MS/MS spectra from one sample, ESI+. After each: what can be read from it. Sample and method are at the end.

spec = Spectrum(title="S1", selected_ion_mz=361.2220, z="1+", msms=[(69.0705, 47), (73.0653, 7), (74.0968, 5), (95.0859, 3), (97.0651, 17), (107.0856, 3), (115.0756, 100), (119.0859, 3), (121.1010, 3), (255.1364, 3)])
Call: C18H33O7+; most likely C18H32O7 as [M+H]+. No structure assigned. Eluted at 7.1 min.
Ranked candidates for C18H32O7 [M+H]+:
6-[6-(6-hydroxyhexanoyloxy)hexanoyloxy]hexanoic acid, O=C(O)CCCCCOC(=O)CCCCCOC(=O)CCCCCO 0.16
CCCC(O)CC(=O)OC(CCC)CC(=O)OC(CCC)CC(=O)O (in silico) 0.05
other 0.79
Assigned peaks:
69.0705 C5H9+
73.0653 C4H9O+
97.0651 C6H9O+
115.0756 C6H11O2+

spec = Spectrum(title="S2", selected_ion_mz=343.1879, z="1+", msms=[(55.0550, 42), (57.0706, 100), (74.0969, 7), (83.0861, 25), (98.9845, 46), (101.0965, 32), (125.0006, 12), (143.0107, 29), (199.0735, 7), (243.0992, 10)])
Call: C14H32O7P+; most likely C14H31O7P as [M+H]+. No structure assigned. Eluted at 7.4 min.
Ranked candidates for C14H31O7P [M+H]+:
bis(2-butoxyethyl) 2-hydroxyethyl phosphate, CCCCOCCOP(=O)(OCCO)OCCOCCCC 0.24
CCCCOCCOCCOP(=O)(O)OCCOCCCC (in silico) 0.05
other 0.71
Assigned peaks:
55.0550 C4H7+
57.0706 C4H9+
83.0861 C6H11+
98.9845 H4O4P+
101.0965 C6H13O+
125.0006 C2H6O4P+
143.0107 C2H8O5P+
199.0735 C6H16O5P+ loss of C8H16O2
243.0992 C8H20O6P+ loss of C6H12O

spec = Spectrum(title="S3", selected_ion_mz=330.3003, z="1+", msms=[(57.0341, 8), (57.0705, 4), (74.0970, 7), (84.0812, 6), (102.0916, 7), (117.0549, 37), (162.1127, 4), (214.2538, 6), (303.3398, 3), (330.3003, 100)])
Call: C19H40NO3+; most likely C19H40NO3 as [M]+. No structure assigned. Eluted at 7.6 min.
Ranked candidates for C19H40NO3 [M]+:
CCCCCCCCCCCC[N+](C)(C)CC(O)COC(C)=O (in silico) 0.16
CCCCCCCCCCCC[N+](C)(C)CC(CO)OC(C)=O (in silico) 0.08
other 0.76
Assigned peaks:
57.0341 C3H5O+
57.0705 C4H9+
74.0970 C4H12N+
84.0812 C5H10N+
102.0916 C5H12NO+
117.0549 C5H9O3+
162.1127 C7H16NO3+ loss of C12H24
214.2538 C14H32N+ loss of C5H8O3
330.3003 precursor

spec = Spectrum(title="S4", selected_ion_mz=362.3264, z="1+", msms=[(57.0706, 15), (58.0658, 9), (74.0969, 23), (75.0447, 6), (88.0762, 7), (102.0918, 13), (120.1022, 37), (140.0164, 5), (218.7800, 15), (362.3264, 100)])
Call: C20H44NO4+; most likely C20H44NO4 as [M]+. No structure assigned. Class: Organonitrogen compounds. Eluted at 7.7 min.
Ranked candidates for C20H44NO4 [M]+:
CCCCCCCCCCCCOCC(O)C[N+](C)(CCO)CCO 0.38
other 0.62
Assigned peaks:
57.0706 C4H9+
58.0658 C3H8N+
74.0969 C4H12N+
75.0447 C3H7O2+
88.0762 C4H10NO+
102.0918 C5H12NO+
120.1022 C5H14NO2+
362.3264 precursor

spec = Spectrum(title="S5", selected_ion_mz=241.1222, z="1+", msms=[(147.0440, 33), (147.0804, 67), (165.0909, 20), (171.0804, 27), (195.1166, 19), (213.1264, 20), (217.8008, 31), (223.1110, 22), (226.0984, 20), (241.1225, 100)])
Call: The ion is C16H17O2+. Eluted at 7.8 min.
Assigned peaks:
147.0440 C9H7O2+ loss of C7H10
147.0804 C10H11O+ loss of C6H6O
165.0909 C10H13O2+ loss of C6H4
171.0804 C12H11O+ loss of C4H6O
195.1166 C15H15+ loss of CH2O2
226.0984 C15H14O2+•
241.1225 precursor

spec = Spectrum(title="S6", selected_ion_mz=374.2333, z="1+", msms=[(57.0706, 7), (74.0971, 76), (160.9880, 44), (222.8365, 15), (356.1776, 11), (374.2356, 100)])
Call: The ion is C17H37NNaO4S+. This ion alone may not settle the call. Eluted at 8.1 min.
Assigned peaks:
57.0706 C4H9+
74.0971 C4H12N+
160.9880 C3H6NaO4S+
374.2356 precursor

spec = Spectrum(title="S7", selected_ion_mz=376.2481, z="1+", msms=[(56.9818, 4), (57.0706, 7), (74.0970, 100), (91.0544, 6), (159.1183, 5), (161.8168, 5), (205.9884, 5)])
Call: The ion is C22H34NO4+. Eluted at 8.2 min.
Assigned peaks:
57.0706 C4H9+
74.0970 C4H12N+
91.0544 C7H7+

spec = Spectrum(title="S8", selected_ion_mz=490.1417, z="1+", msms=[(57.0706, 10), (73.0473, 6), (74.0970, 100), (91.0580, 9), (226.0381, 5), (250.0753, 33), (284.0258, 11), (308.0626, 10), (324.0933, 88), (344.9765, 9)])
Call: Not annotated. Eluted at 8.5 min.

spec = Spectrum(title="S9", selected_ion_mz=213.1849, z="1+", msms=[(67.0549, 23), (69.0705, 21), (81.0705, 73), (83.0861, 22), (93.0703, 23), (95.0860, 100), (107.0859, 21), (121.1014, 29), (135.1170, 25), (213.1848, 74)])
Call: C13H25O2+; most likely C13H24O2 as [M+H]+. No structure assigned. Eluted at 9.0 min.
Assigned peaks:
67.0549 C5H7+ loss of C8H18O2
69.0705 C5H9+ loss of C8H16O2
81.0705 C6H9+ loss of C7H16O2
83.0861 C6H11+ loss of C7H14O2
93.0703 C7H9+ loss of C6H16O2
95.0860 C7H11+ loss of C6H14O2
107.0859 C8H11+ loss of C5H14O2
135.1170 C10H15+ loss of C3H10O2
213.1848 precursor

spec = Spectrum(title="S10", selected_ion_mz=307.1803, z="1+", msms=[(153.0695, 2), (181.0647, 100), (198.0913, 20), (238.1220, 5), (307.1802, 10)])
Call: The ion is C20H23N2O+. Eluted at 9.2 min.
Assigned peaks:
181.0647 C13H9O+ loss of C7H14N2
198.0913 C13H12NO+ loss of C7H11N
307.1802 precursor

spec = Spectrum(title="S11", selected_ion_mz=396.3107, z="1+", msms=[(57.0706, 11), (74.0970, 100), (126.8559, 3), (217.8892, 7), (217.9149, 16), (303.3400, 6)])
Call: The ion is C23H42NO4+. Eluted at 9.2 min.
Assigned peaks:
57.0706 C4H9+
74.0970 C4H12N+

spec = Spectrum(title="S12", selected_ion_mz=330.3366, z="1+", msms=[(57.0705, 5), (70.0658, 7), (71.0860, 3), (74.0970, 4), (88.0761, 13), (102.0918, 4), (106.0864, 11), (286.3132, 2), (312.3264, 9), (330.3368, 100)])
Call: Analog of Lauryldiethanolamine (CCCCCCCCCCCCN(CCO)CCO); mass difference +56.0626, +C4H8. So [M+H]+ of C20H43NO2. Probably C4H8 more (longer chain); the site is not known. The scaffold is a hypothesis. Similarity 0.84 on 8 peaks. Eluted at 9.2 min.
Assigned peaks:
57.0705 C4H9+
70.0658 C4H8N+
71.0860 C5H11+
88.0761 C4H10NO+
102.0918 C5H12NO+
106.0864 C4H12NO2+
312.3264 C20H42NO+ loss of H2O
330.3368 precursor

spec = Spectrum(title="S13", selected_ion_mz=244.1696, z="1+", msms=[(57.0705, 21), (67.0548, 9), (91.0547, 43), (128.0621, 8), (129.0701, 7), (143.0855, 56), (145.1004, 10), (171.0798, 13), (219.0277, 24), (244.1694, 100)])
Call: The ion is C16H22NO+. Eluted at 9.2 min.
Assigned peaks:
57.0705 C4H9+ loss of C12H13NO
67.0548 C5H7+ loss of C11H15NO
91.0547 C7H7+ loss of C9H15NO
128.0621 C10H8+•
129.0701 C10H9+ loss of C6H13NO
143.0855 C11H11+ loss of C5H11NO
244.1694 precursor

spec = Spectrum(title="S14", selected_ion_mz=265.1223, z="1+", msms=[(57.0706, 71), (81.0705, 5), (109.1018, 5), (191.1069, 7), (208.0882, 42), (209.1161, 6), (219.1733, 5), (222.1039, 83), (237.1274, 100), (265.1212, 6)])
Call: The ion is C18H17O2+. Eluted at 9.3 min.
Assigned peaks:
57.0706 C4H9+
81.0705 C6H9+ loss of C12H8O2
208.0882 C15H12O+•
222.1039 C16H14O+•
237.1274 C17H17O+ loss of CO
265.1212 precursor

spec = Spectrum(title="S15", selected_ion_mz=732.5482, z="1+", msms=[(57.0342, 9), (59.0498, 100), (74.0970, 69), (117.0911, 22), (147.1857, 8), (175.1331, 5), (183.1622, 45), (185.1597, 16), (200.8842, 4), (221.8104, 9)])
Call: The ion is C36H78NO13+. Eluted at 9.4 min.
Assigned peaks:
57.0342 C3H5O+
59.0498 C3H7O+
117.0911 C6H13O2+
175.1331 C9H19O3+

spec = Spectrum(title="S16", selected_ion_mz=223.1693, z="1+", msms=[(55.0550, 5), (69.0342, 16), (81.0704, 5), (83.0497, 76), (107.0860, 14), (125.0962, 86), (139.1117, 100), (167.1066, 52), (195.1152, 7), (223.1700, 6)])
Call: C14H23O2+; most likely C14H22O2 as [M+H]+. No structure assigned. Eluted at 9.4 min.
Ranked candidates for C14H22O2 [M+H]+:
2,11-dimethyldodeca-2,10-diene-4,9-dione, CC(C)=CC(=O)CCCCC(=O)C=C(C)C 0.17
CC(C)=CC(=O)CC(C)CC(=O)C=C(C)C (in silico) 0.09
3,5,5-trimethyl-4-(3-oxopentyl)cyclohex-2-en-1-one, CCC(=O)CCC1C(C)=CC(=O)CC1(C)C 0.03
other 0.71
Assigned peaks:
55.0550 C4H7+ loss of C10H16O2
69.0342 C4H5O+ loss of C10H18O
81.0704 C6H9+ loss of C8H14O2
83.0497 C5H7O+ loss of C9H16O
107.0860 C8H11+ loss of C6H12O2
125.0962 C8H13O+ loss of C6H10O
139.1117 C9H15O+ loss of C5H8O
167.1066 C10H15O2+ loss of C4H8
223.1700 precursor

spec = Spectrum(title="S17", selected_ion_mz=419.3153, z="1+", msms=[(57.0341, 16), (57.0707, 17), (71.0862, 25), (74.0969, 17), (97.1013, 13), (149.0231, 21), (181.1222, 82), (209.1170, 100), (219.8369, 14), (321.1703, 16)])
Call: The ion is C26H43O4+. Eluted at 9.7 min.
Assigned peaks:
57.0341 C3H5O+
57.0707 C4H9+
71.0862 C5H11+
97.1013 C7H13+
149.0231 C8H5O3+
181.1222 C11H17O2+
209.1170 C12H17O3+

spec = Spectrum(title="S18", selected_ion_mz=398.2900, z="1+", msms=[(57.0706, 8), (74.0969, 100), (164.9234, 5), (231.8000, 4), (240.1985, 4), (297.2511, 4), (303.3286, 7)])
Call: The ion is C22H40NO5+. Eluted at 9.7 min.
Assigned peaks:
57.0706 C4H9+
74.0969 C4H12N+

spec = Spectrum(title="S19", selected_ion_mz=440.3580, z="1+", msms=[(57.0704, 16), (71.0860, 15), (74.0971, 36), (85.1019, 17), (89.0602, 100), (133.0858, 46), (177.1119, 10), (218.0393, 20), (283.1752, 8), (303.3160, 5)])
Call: The ion is C22H50NO7+. Eluted at 9.9 min.
Assigned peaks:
57.0704 C4H9+
71.0860 C5H11+
85.1019 C6H13+
89.0602 C4H9O2+
133.0858 C6H13O3+
177.1119 C8H17O4+
283.1752 C12H27O7+ loss of C10H23N

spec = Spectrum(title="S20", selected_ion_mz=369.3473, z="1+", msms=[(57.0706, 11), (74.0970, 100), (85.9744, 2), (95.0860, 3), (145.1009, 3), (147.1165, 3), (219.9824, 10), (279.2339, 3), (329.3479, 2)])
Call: The ion is C22H45N2O2+. Eluted at 10.0 min.
Assigned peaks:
57.0706 C4H9+
74.0970 C4H12N+

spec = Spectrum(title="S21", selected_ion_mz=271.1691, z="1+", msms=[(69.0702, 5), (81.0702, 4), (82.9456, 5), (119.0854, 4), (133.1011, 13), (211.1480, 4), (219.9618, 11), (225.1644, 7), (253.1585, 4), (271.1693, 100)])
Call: The ion is C18H23O2+. Eluted at 10.1 min.
Assigned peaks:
69.0702 C5H9+
81.0702 C6H9+ loss of C12H14O2
119.0854 C9H11+ loss of C9H12O2
133.1011 C10H13+ loss of C8H10O2
211.1480 C16H19+ loss of C2H4O2
225.1644 C17H21+ loss of CH2O2
253.1585 C18H21O+ loss of H2O
271.1693 precursor

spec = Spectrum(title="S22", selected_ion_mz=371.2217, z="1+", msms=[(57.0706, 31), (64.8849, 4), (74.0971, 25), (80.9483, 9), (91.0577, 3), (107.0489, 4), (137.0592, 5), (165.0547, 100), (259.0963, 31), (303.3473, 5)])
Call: C23H31O4+; most likely C23H30O4 as [M+H]+. No structure assigned. Eluted at 10.2 min.
Ranked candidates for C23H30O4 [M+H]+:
COc1ccc(C(=O)c2cc(C(C)(C)C)c(O)c(C(C)(C)C)c2)cc1OC 0.05
COc1ccc(C(=O)Oc2ccc(C(C)(C)C)cc2C(C)(C)C)cc1OC (in silico) 0.04
COc1ccc(OC)c(C(=O)c2cc(C(C)(C)C)c(O)c(C(C)(C)C)c2)c1 (in silico) 0.04
COc1ccc(C(=O)Oc2ccc(C(C)(C)CC(C)(C)C)cc2)cc1OC (in silico) 0.03
other 0.84
Assigned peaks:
57.0706 C4H9+
107.0489 C7H7O+
137.0592 C8H9O2+
165.0547 C9H9O3+
259.0963 C15H15O4+ loss of C8H16

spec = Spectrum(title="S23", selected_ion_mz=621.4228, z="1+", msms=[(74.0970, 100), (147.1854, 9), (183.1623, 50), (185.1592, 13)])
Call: No annotation. Eluted at 10.6 min.

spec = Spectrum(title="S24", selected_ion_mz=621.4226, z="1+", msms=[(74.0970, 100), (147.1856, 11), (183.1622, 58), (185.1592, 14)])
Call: No confident match or formula. Eluted at 11.2 min.

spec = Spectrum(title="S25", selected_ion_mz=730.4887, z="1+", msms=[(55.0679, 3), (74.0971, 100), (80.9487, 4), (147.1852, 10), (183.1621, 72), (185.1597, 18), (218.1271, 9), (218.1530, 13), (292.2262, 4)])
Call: Not annotated. Eluted at 11.3 min.

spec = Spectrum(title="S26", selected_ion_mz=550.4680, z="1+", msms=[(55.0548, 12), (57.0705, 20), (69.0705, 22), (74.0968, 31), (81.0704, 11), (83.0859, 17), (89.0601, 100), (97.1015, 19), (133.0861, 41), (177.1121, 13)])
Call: The ion is C30H64NO7+. Eluted at 11.4 min.
Assigned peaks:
55.0548 C4H7+
57.0705 C4H9+
69.0705 C5H9+
81.0704 C6H9+
83.0859 C6H11+
97.1015 C7H13+

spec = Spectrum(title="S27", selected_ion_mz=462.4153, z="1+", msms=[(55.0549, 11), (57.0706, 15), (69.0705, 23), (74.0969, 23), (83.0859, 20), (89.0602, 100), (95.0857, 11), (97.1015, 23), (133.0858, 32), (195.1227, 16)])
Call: The ion is C26H56NO5+. Class: Organooxygen compounds. Eluted at 11.4 min.
Assigned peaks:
55.0549 C4H7+
57.0706 C4H9+
69.0705 C5H9+
83.0859 C6H11+
95.0857 C7H11+
97.1015 C7H13+
195.1227 C8H19O5+

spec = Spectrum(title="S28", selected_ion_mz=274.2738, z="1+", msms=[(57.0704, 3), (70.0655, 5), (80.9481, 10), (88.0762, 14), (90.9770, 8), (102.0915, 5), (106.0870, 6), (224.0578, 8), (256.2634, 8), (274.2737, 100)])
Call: The ion is C16H36NO2+. Eluted at 11.6 min.
Assigned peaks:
57.0704 C4H9+
256.2634 C16H34NO+ loss of H2O
274.2737 precursor

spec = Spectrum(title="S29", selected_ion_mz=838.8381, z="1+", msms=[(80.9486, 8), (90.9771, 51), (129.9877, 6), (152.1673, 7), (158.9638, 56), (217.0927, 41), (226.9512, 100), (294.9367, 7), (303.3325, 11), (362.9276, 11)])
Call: No annotation. Eluted at 13.3 min.

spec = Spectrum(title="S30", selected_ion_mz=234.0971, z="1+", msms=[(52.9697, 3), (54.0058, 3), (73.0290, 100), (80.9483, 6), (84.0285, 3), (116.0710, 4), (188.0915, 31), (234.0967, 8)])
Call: The ion is C9H16NO6+. Class: Carboxylic acids and derivatives. Eluted at 13.3 min.
Ranked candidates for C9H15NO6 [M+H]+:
2-[bis(2-formyloxyethyl)amino]ethyl formate, O=COCCN(CCOC=O)CCOC=O 0.42
3-[bis(2-formyloxyethyl)amino]propanoic acid, O=COCCN(CCOC=O)CCC(=O)O 0.05
3-[bis(2-carboxyethyl)amino]propanoic acid, O=C(O)CCN(CCC(=O)O)CCC(=O)O 0.04
other 0.49
Assigned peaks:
73.0290 C3H5O2+ loss of C6H11NO4
188.0915 C8H14NO4+ loss of CH2O2
234.0967 precursor

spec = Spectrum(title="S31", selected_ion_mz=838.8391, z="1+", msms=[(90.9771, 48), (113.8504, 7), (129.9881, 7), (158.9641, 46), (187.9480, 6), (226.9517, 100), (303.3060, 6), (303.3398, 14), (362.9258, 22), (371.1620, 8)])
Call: No confident match or formula. Eluted at 13.6 min.

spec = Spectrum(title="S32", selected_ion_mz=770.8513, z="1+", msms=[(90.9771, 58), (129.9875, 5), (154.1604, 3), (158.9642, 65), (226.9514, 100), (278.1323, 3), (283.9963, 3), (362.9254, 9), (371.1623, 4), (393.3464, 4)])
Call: No confident match or formula. Eluted at 13.9 min.

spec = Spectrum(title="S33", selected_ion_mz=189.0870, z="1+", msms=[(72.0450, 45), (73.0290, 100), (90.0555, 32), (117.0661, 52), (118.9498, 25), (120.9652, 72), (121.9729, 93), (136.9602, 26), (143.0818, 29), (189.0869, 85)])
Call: The ion is C7H13N2O4+. Eluted at 13.9 min.
Assigned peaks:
72.0450 C3H6NO+ loss of C4H7NO3
73.0290 C3H5O2+ loss of C4H8N2O2
90.0555 C3H8NO2+ loss of C4H5NO2
117.0661 C4H9N2O2+ loss of C3H4O2
143.0818 C6H11N2O2+ loss of CH2O2
189.0869 precursor

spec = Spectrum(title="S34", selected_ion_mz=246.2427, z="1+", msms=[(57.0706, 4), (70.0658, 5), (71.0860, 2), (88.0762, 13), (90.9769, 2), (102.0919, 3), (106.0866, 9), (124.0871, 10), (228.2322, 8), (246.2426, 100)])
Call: The ion is C14H32NO2+. Eluted at 13.9 min.
Assigned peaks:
57.0706 C4H9+ loss of C10H23NO2
71.0860 C5H11+ loss of C9H21NO2
228.2322 C14H30NO+ loss of H2O
246.2426 precursor

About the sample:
Source given for the study: environmental samples
MS platform: Q Exactive
Sample metadata: method: LC-MS/MS positive mode, Q Exactive; setting: shipboard incubation experiment; material: seawater dissolved organic matter (PPL extract)
Title: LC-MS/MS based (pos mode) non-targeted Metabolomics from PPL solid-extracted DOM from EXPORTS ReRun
